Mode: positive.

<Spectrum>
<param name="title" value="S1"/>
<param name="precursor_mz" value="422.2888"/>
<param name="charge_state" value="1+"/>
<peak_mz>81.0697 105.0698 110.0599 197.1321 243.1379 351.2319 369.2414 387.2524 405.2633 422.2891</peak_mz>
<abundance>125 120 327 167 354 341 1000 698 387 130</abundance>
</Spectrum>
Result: Composition C24H40NO5+; not identified further. Likely class: Steroids and steroid derivatives. Estimated probability 0.91. Retention time: 5.7 min.
Annotated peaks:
- m/z 81.0697 C6H9+
- m/z 105.0698 C8H9+
- m/z 197.1321 C15H17+
- m/z 351.2319 C24H31O2+ (H9NO3 lost)
- m/z 369.2414 C24H33O3+ (2 H2O + NH3 lost)
- m/z 387.2524 C24H35O4+ (H2O + NH3 lost)
- m/z 405.2633 C24H37O5+ (NH3 lost)
- m/z 422.2891 precursor

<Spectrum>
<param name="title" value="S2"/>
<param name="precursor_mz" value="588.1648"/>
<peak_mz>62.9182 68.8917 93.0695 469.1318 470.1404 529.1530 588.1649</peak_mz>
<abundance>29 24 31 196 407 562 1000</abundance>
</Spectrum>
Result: No annotation. Retention time: 5.7 min.

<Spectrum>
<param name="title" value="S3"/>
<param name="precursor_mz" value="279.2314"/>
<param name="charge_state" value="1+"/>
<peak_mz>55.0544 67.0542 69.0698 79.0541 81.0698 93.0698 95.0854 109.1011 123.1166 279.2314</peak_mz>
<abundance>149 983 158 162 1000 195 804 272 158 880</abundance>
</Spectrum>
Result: Composition C18H31O2+; not identified further. Estimated probability 1.00. Retention time: 5.7 min.
Annotated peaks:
- m/z 55.0544 C4H7+
- m/z 67.0542 C5H7+
- m/z 69.0698 C5H9+
- m/z 79.0541 C6H7+
- m/z 81.0698 C6H9+ (C12H22O2 lost)
- m/z 93.0698 C7H9+ (C11H22O2 lost)
- m/z 95.0854 C7H11+ (C11H20O2 lost)
- m/z 109.1011 C8H13+ (C10H18O2 lost)
- m/z 123.1166 C9H15+ (C9H16O2 lost)
- m/z 279.2314 precursor

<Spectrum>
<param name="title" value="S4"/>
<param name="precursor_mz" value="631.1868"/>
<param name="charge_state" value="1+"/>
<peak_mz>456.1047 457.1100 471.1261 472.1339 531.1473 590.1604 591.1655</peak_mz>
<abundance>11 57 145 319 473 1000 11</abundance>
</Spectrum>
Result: Unknown. Retention time: 5.7 min.

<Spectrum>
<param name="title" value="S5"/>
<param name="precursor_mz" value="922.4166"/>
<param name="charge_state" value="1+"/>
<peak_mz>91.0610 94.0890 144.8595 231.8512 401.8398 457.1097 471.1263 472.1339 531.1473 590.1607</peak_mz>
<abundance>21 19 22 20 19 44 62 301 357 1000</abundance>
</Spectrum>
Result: No annotation. Retention time: 5.8 min.

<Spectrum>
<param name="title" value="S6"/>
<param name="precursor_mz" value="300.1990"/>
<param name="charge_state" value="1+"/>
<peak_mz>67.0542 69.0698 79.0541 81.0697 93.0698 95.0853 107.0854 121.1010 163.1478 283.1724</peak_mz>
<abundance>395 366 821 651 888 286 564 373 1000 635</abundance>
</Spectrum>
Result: Composition C16H30NO2S+; not identified further. Estimated probability 0.93. Retention time: 5.8 min.
Annotated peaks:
- m/z 67.0542 C5H7+
- m/z 69.0698 C5H9+
- m/z 79.0541 C6H7+
- m/z 81.0697 C6H9+
- m/z 93.0698 C7H9+
- m/z 95.0853 C7H11+
- m/z 107.0854 C8H11+ (C8H19NO2S lost)
- m/z 121.1010 C9H13+ (C7H17NO2S lost)
- m/z 163.1478 C12H19+ (C4H11NO2S lost)
- m/z 283.1724 C16H27O2S+ (NH3 lost)

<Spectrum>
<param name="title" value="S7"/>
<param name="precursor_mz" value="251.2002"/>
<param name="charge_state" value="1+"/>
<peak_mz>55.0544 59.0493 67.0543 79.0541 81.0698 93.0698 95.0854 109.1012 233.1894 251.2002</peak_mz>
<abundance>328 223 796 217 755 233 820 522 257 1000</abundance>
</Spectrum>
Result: Composition C16H27O2+; not identified further. Estimated probability 1.00. Retention time: 5.8 min.
Annotated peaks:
- m/z 55.0544 C4H7+ (C12H20O2 lost)
- m/z 59.0493 C3H7O+ (C13H20O lost)
- m/z 67.0543 C5H7+ (C11H20O2 lost)
- m/z 79.0541 C6H7+ (C10H20O2 lost)
- m/z 81.0698 C6H9+ (C10H18O2 lost)
- m/z 93.0698 C7H9+ (C9H18O2 lost)
- m/z 95.0854 C7H11+ (C9H16O2 lost)
- m/z 109.1012 C8H13+ (C8H14O2 lost)
- m/z 233.1894 C16H25O+ (H2O lost)
- m/z 251.2002 precursor

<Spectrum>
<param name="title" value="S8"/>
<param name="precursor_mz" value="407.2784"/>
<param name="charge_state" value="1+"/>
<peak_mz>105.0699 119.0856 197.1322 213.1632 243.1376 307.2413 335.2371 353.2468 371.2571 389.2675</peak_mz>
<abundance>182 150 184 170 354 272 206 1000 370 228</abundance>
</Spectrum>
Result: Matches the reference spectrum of 3-alpha-7-beta-12-keto. Formula C24H38O5, ion [M+H]+, structure CC(CCC(=O)O)C1CCC2C3C(O)CC4CC(O)CCC4(C)C3CC(=O)C12C. Retention time: 5.8 min.
Annotated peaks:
- m/z 105.0699 C8H9+
- m/z 119.0856 C9H11+
- m/z 197.1322 C15H17+
- m/z 213.1632 C16H21+ (C8H18O5 lost)
- m/z 307.2413 C23H31+ (CH8O5 lost)
- m/z 335.2371 C24H31O+ (H8O4 lost)
- m/z 353.2468 C24H33O2+ (3 H2O lost)
- m/z 371.2571 C24H35O3+ (2 H2O lost)
- m/z 389.2675 C24H37O4+ (H2O lost)

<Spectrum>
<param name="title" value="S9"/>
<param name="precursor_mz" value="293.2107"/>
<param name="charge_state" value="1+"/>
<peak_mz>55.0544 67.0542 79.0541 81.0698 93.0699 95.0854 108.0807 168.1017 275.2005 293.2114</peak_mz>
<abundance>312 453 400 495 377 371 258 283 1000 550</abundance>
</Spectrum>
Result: Composition C18H29O3+; not identified further. Estimated probability 1.00. Retention time: 5.8 min.
Annotated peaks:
- m/z 55.0544 C4H7+
- m/z 67.0542 C5H7+
- m/z 79.0541 C6H7+
- m/z 81.0698 C6H9+
- m/z 93.0699 C7H9+
- m/z 95.0854 C7H11+ (C11H18O3 lost)
- m/z 275.2005 C18H27O2+ (H2O lost)
- m/z 293.2114 precursor

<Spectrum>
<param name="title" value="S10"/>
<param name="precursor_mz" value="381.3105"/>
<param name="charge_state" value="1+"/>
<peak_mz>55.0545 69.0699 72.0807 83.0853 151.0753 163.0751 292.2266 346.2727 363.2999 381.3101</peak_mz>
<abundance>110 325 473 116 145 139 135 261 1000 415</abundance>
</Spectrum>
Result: Tentative composition C22H41N2O3+. Estimated probability 0.56. Retention time: 5.8 min.
Annotated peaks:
- m/z 55.0545 C4H7+
- m/z 69.0699 C5H9+
- m/z 72.0807 C4H10N+
- m/z 83.0853 C6H11+
- m/z 151.0753 C9H11O2+
- m/z 163.0751 C10H11O2+
- m/z 292.2266 C18H30NO2+ (C4H11NO lost)
- m/z 346.2727 C22H36NO2+ (H2O + NH3 lost)
- m/z 363.2999 C22H39N2O2+ (H2O lost)
- m/z 381.3101 precursor

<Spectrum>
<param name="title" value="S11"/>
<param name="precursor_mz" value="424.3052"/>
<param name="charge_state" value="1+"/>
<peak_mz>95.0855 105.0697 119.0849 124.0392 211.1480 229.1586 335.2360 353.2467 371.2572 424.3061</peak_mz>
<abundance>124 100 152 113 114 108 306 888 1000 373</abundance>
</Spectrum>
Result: [M+NH4]+ of C24H38O5. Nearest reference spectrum 3-Dehydrocholic acid, CC(CCC(=O)O)C1CCC2C3C(O)CC4CC(=O)CCC4(C)C3CC(O)C12C; the fit is partial, so an isomer is as likely. Retention time: 5.8 min.
Annotated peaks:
- m/z 95.0855 C7H11+
- m/z 105.0697 C8H9+
- m/z 119.0849 C9H11+
- m/z 211.1480 C16H19+
- m/z 335.2360 C24H31O+ (H11NO4 lost)
- m/z 353.2467 C24H33O2+ (H9NO3 lost)
- m/z 371.2572 C24H35O3+ (2 H2O + NH3 lost)
- m/z 424.3061 precursor

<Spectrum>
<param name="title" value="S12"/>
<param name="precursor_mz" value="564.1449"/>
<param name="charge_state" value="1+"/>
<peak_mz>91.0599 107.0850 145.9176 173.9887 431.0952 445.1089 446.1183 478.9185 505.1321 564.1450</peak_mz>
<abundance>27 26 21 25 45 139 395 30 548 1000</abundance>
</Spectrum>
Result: Unassigned. Retention time: 5.8 min.

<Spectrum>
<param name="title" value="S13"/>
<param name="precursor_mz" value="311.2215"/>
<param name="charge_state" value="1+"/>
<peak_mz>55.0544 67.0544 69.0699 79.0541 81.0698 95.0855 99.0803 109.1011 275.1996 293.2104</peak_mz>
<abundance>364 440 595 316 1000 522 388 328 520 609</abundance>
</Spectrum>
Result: Composition C18H31O4+; not identified further. Estimated probability 1.00. Retention time: 5.8 min.
Annotated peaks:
- m/z 55.0544 C4H7+
- m/z 67.0544 C5H7+
- m/z 69.0699 C5H9+
- m/z 79.0541 C6H7+
- m/z 81.0698 C6H9+
- m/z 95.0855 C7H11+
- m/z 99.0803 C6H11O+
- m/z 109.1011 C8H13+
- m/z 275.1996 C18H27O2+ (2 H2O lost)
- m/z 293.2104 C18H29O3+ (H2O lost)

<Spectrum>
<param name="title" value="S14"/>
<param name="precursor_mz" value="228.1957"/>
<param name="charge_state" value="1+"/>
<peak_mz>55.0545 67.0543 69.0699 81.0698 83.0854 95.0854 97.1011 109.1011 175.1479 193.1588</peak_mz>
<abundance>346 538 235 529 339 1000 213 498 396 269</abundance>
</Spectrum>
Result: Composition C13H26NO2+; not identified further. Estimated probability 0.99. Retention time: 5.9 min.
Annotated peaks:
- m/z 55.0545 C4H7+ (C9H19NO2 lost)
- m/z 67.0543 C5H7+ (C8H19NO2 lost)
- m/z 69.0699 C5H9+ (C8H17NO2 lost)
- m/z 81.0698 C6H9+ (C7H17NO2 lost)
- m/z 83.0854 C6H11+ (C7H15NO2 lost)
- m/z 95.0854 C7H11+ (C6H15NO2 lost)
- m/z 97.1011 C7H13+ (C6H13NO2 lost)
- m/z 109.1011 C8H13+ (C5H13NO2 lost)
- m/z 175.1479 C13H19+ (2 H2O + NH3 lost)
- m/z 193.1588 C13H21O+ (H2O + NH3 lost)

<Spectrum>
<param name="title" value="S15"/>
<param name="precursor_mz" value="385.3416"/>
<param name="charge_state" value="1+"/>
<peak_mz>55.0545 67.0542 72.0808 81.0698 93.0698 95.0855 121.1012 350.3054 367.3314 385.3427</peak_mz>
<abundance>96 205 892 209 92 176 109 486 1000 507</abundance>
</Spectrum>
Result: Ion C22H45N2O3+, likely [M+H]+ of C22H44N2O3; structure open. Estimated probability 0.95. Retention time: 5.9 min.
Annotated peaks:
- m/z 55.0545 C4H7+
- m/z 67.0542 C5H7+
- m/z 72.0808 C4H10N+
- m/z 81.0698 C6H9+
- m/z 93.0698 C7H9+
- m/z 95.0855 C7H11+
- m/z 121.1012 C9H13+
- m/z 350.3054 C22H40NO2+ (H2O + NH3 lost)
- m/z 367.3314 C22H43N2O2+ (H2O lost)
- m/z 385.3427 precursor

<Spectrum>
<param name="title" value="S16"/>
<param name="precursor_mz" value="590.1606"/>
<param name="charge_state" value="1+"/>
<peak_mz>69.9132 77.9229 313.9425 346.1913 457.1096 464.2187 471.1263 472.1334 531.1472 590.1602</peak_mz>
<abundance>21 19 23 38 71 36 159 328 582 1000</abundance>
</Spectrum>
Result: Not annotated. Retention time: 5.9 min.

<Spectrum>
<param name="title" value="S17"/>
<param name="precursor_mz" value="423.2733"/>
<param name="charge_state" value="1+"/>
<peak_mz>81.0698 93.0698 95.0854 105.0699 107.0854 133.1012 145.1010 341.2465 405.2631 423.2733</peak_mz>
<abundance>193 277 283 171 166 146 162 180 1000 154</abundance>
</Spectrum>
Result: Ion C24H39O6+, likely [M+H]+ of C24H38O6; structure open. Estimated probability 0.79. Retention time: 5.9 min.
Annotated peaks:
- m/z 81.0698 C6H9+
- m/z 93.0698 C7H9+
- m/z 95.0854 C7H11+
- m/z 105.0699 C8H9+
- m/z 107.0854 C8H11+
- m/z 133.1012 C10H13+
- m/z 145.1010 C11H13+
- m/z 341.2465 C23H33O2+ (CH6O4 lost)
- m/z 405.2631 C24H37O5+ (H2O lost)
- m/z 423.2733 precursor

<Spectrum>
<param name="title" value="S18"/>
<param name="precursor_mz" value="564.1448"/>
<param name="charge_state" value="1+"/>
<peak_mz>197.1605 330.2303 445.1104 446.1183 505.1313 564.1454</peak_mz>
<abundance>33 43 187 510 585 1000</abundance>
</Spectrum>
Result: Unknown. Retention time: 5.9 min.

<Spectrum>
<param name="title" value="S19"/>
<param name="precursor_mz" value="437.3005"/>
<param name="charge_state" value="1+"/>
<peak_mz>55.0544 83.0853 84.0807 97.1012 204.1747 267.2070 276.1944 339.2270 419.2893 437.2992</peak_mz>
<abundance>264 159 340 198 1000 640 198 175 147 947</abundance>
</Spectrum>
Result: Ion C24H41N2O5+, likely [M+H]+ of C24H40N2O5; structure open. Estimated probability 0.88. Retention time: 5.9 min.
Annotated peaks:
- m/z 55.0544 C4H7+
- m/z 83.0853 C6H11+
- m/z 84.0807 C5H10N+
- m/z 97.1012 C7H13+
- m/z 204.1747 C14H22N+
- m/z 267.2070 C15H27N2O2+ (C9H14O3 lost)
- m/z 339.2270 C18H31N2O4+ (C6H10O lost)
- m/z 419.2893 C24H39N2O4+ (H2O lost)
- m/z 437.2992 precursor

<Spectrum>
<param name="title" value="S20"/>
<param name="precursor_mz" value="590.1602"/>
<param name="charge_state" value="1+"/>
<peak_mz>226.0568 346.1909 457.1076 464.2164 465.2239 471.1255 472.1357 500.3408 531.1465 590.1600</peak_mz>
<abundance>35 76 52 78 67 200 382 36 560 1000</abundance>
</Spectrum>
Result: No annotation. Retention time: 5.9 min.

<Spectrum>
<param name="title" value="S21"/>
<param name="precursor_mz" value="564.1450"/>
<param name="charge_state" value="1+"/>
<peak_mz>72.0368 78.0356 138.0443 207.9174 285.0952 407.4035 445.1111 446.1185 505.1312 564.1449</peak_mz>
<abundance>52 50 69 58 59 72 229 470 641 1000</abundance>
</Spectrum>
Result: Unknown. Retention time: 5.9 min.

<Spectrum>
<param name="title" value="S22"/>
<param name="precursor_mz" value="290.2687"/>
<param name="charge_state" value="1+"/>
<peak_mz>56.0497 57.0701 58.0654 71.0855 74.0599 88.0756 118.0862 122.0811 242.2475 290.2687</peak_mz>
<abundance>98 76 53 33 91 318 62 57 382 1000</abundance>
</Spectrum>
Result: Composition C16H36NO3+; not identified further. Estimated probability 0.99. Retention time: 6.0 min.
Annotated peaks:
- m/z 56.0497 C3H6N+
- m/z 57.0701 C4H9+
- m/z 58.0654 C3H8N+
- m/z 71.0855 C5H11+
- m/z 74.0599 C3H8NO+
- m/z 88.0756 C4H10NO+
- m/z 118.0862 C5H12NO2+ (C11H24O lost)
- m/z 122.0811 C4H12NO3+ (C12H24 lost)
- m/z 242.2475 C15H32NO+ (CH4O2 lost)
- m/z 290.2687 precursor

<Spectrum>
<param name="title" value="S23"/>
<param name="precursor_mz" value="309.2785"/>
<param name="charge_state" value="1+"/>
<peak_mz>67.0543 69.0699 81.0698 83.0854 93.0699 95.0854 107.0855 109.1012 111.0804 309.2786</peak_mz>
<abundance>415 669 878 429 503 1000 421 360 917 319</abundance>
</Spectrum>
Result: Composition C20H37O2+; not identified further. Estimated probability 1.00. Retention time: 6.0 min.
Annotated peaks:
- m/z 67.0543 C5H7+
- m/z 69.0699 C5H9+
- m/z 81.0698 C6H9+
- m/z 83.0854 C6H11+
- m/z 93.0699 C7H9+
- m/z 95.0854 C7H11+
- m/z 107.0855 C8H11+
- m/z 109.1012 C8H13+
- m/z 111.0804 C7H11O+ (C13H26O lost)
- m/z 309.2786 precursor

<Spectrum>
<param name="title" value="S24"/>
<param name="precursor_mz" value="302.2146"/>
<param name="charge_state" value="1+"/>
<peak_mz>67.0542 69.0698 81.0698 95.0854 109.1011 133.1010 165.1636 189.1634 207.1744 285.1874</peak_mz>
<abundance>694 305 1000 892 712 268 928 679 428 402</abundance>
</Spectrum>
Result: Tentative composition C16H32NO2S+. Estimated probability 0.81. Retention time: 6.0 min.
Annotated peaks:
- m/z 67.0542 C5H7+
- m/z 69.0698 C5H9+
- m/z 81.0698 C6H9+
- m/z 95.0854 C7H11+
- m/z 109.1011 C8H13+ (C8H19NO2S lost)
- m/z 133.1010 C10H13+ (C6H19NO2S lost)
- m/z 165.1636 C12H21+ (C4H11NO2S lost)
- m/z 189.1634 C14H21+ (C2H11NO2S lost)
- m/z 207.1744 C14H23O+ (C2H9NOS lost)
- m/z 285.1874 C16H29O2S+ (NH3 lost)

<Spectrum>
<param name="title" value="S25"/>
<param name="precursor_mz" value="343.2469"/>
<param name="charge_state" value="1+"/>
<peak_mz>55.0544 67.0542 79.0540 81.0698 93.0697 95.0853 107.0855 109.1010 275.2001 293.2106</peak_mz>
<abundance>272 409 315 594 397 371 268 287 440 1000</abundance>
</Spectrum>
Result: Ion C19H35O5+, likely [M+H]+ of C19H34O5; structure open. Estimated probability 0.91. Retention time: 6.0 min.
Candidates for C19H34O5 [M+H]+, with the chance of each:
- 13-Hydroxy-9-methoxy-10-oxo-11-octadecenoic acid, CCCCCC(O)C=CC(=O)C(CCCCCCCC(=O)O)OC, p=0.09
- something else, p=0.91
Annotated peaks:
- m/z 55.0544 C4H7+
- m/z 67.0542 C5H7+
- m/z 79.0540 C6H7+
- m/z 81.0698 C6H9+
- m/z 93.0697 C7H9+
- m/z 95.0853 C7H11+
- m/z 107.0855 C8H11+
- m/z 109.1010 C8H13+
- m/z 275.2001 C18H27O2+ (CH8O3 lost)
- m/z 293.2106 C18H29O3+ (CH6O2 lost)

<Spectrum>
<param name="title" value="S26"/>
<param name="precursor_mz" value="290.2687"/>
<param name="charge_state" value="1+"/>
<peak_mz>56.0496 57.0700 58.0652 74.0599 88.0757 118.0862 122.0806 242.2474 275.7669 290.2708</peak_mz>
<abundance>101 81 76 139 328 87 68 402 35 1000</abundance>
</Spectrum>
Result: No annotation. Retention time: 6.0 min.

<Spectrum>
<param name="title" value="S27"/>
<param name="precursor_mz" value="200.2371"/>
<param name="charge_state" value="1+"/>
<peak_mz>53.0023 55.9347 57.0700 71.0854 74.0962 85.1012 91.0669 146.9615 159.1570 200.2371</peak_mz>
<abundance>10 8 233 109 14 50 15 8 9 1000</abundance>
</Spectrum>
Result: Composition C13H30N+; not identified further. Likely class: Organonitrogen compounds. Estimated probability 1.00. Retention time: 6.0 min.
Annotated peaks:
- m/z 57.0700 C4H9+ (C9H21N lost)
- m/z 71.0854 C5H11+ (C8H19N lost)
- m/z 74.0962 C4H12N+ (C9H18 lost)
- m/z 85.1012 C6H13+ (C7H17N lost)
- m/z 200.2371 precursor

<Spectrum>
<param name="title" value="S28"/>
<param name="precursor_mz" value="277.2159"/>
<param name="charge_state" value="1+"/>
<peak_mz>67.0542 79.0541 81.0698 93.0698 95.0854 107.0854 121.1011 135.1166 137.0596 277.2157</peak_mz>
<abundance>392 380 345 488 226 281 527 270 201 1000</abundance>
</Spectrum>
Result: Composition C18H29O2+; not identified further. Estimated probability 1.00. Retention time: 6.0 min.
Annotated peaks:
- m/z 67.0542 C5H7+
- m/z 79.0541 C6H7+ (C12H22O2 lost)
- m/z 81.0698 C6H9+ (C12H20O2 lost)
- m/z 93.0698 C7H9+ (C11H20O2 lost)
- m/z 95.0854 C7H11+ (C11H18O2 lost)
- m/z 107.0854 C8H11+ (C10H18O2 lost)
- m/z 121.1011 C9H13+ (C9H16O2 lost)
- m/z 135.1166 C10H15+ (C8H14O2 lost)
- m/z 137.0596 C8H9O2+ (C10H20 lost)
- m/z 277.2157 precursor

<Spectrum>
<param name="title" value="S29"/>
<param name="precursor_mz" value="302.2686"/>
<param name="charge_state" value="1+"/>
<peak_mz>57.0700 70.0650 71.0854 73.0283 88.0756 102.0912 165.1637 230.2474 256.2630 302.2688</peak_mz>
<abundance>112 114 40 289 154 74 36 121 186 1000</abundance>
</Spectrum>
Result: Ion C17H36NO3+, likely [M+H]+ of C17H35NO3; structure open. Estimated probability 0.74. Retention time: 6.0 min.
Annotated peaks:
- m/z 57.0700 C4H9+
- m/z 70.0650 C4H8N+
- m/z 71.0854 C5H11+
- m/z 73.0283 C3H5O2+
- m/z 88.0756 C4H10NO+
- m/z 102.0912 C5H12NO+
- m/z 165.1637 C12H21+ (C5H15NO3 lost)
- m/z 230.2474 C14H32NO+ (C3H4O2 lost)
- m/z 256.2630 C16H34NO+ (CH2O2 lost)
- m/z 302.2688 precursor

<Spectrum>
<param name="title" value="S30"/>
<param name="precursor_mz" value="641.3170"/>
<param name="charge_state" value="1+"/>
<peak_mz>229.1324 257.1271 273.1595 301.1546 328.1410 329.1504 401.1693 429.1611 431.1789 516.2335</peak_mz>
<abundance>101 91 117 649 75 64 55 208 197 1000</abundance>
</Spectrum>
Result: No annotation. Retention time: 6.1 min.

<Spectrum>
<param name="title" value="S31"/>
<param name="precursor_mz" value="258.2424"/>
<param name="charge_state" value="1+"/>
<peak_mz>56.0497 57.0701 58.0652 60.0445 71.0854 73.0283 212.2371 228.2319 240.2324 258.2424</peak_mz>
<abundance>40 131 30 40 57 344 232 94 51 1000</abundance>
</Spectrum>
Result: Composition C15H32NO2+; not identified further. Estimated probability 1.00. Retention time: 6.1 min.
Annotated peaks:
- m/z 56.0497 C3H6N+
- m/z 57.0701 C4H9+
- m/z 58.0652 C3H8N+
- m/z 60.0445 C2H6NO+ (C13H26O lost)
- m/z 71.0854 C5H11+ (C10H21NO2 lost)
- m/z 73.0283 C3H5O2+ (C12H27N lost)
- m/z 212.2371 C14H30N+ (CH2O2 lost)
- m/z 228.2319 C14H30NO+ (CH2O lost)
- m/z 240.2324 C15H30NO+ (H2O lost)
- m/z 258.2424 precursor

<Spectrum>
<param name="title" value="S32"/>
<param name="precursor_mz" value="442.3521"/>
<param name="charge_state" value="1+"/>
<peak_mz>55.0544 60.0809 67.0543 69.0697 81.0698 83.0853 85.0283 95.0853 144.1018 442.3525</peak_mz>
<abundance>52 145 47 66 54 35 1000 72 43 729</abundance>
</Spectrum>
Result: Lipid: CAR 18:1;O (C25H47NO5, [M+H]+). Retention time: 6.1 min.
Annotated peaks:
- m/z 55.0544 C4H7+
- m/z 60.0809 C3H10N+
- m/z 67.0543 C5H7+
- m/z 69.0697 C5H9+
- m/z 81.0698 C6H9+
- m/z 85.0283 C4H5O2+
- m/z 95.0853 C7H11+
- m/z 144.1018 C7H14NO2+
- m/z 442.3525 precursor

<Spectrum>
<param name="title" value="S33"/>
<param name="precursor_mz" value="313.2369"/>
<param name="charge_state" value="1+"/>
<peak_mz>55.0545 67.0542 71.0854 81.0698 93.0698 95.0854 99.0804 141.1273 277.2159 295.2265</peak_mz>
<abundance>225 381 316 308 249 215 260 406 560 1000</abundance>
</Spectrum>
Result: Level 3: related to FA 18:3;O, with +H2O (+18.0106 Da). That gives C18H33O4+. Reads as water added: a hydrated form, or a less dehydrated ion of the same compound. The link is tentative. Retention time: 6.1 min.
Annotated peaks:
- m/z 55.0545 C4H7+
- m/z 67.0542 C5H7+
- m/z 71.0854 C5H11+
- m/z 81.0698 C6H9+
- m/z 93.0698 C7H9+
- m/z 95.0854 C7H11+
- m/z 99.0804 C6H11O+
- m/z 141.1273 C9H17O+ (C9H16O3 lost)
- m/z 277.2159 C18H29O2+ (2 H2O lost)
- m/z 295.2265 C18H31O3+ (H2O lost)

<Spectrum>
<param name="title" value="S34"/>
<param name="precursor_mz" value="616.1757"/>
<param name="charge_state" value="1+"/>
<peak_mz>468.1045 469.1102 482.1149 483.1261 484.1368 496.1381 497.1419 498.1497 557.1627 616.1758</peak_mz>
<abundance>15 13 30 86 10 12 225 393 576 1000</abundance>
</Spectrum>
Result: No annotation. Retention time: 6.1 min.

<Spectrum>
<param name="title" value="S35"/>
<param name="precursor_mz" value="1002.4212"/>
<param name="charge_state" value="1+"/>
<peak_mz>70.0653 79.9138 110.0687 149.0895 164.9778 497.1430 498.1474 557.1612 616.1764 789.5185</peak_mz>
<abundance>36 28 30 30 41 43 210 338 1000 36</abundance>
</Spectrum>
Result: Unassigned. Retention time: 6.1 min.

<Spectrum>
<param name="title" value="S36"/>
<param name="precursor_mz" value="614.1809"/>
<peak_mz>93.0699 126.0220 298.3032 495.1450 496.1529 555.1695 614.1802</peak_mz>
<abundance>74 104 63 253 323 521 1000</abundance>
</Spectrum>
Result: No confident match or formula. Retention time: 6.1 min.

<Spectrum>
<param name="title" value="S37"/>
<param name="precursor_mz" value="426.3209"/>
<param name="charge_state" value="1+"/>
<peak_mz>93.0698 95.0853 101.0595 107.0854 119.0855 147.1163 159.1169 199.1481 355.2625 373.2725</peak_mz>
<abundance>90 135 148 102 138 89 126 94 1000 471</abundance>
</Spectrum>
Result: Composition C24H44NO5+; not identified further. Estimated probability 1.00. Retention time: 6.1 min.
Annotated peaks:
- m/z 93.0698 C7H9+
- m/z 95.0853 C7H11+
- m/z 101.0595 C5H9O2+
- m/z 107.0854 C8H11+
- m/z 119.0855 C9H11+
- m/z 147.1163 C11H15+
- m/z 159.1169 C12H15+
- m/z 199.1481 C15H19+
- m/z 355.2625 C24H35O2+ (H9NO3 lost)
- m/z 373.2725 C24H37O3+ (2 H2O + NH3 lost)

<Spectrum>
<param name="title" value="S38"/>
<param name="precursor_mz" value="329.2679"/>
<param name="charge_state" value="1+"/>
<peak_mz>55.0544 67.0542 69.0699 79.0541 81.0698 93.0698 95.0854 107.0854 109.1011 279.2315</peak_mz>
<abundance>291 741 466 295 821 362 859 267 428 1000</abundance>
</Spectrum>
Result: Ion C19H37O4+, likely [M+H]+ of C19H36O4; structure open. Estimated probability 0.87. Retention time: 6.1 min.
Annotated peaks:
- m/z 55.0544 C4H7+
- m/z 67.0542 C5H7+
- m/z 69.0699 C5H9+
- m/z 79.0541 C6H7+
- m/z 81.0698 C6H9+
- m/z 93.0698 C7H9+
- m/z 95.0854 C7H11+
- m/z 107.0854 C8H11+
- m/z 109.1011 C8H13+
- m/z 279.2315 C18H31O2+ (CH6O2 lost)

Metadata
Sample origin: Mus musculus
Mass spectrometer: Q Exactive
Preparation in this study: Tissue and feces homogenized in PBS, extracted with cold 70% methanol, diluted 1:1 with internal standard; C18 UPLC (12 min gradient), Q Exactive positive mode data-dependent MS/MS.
Extract: 70% methanol
Genotype: heterozygous Baat knockout
Material: feces
Dataset: BAAT knockout mouse metabolome
Tags: Mouse, bile acid, BAAT
Repository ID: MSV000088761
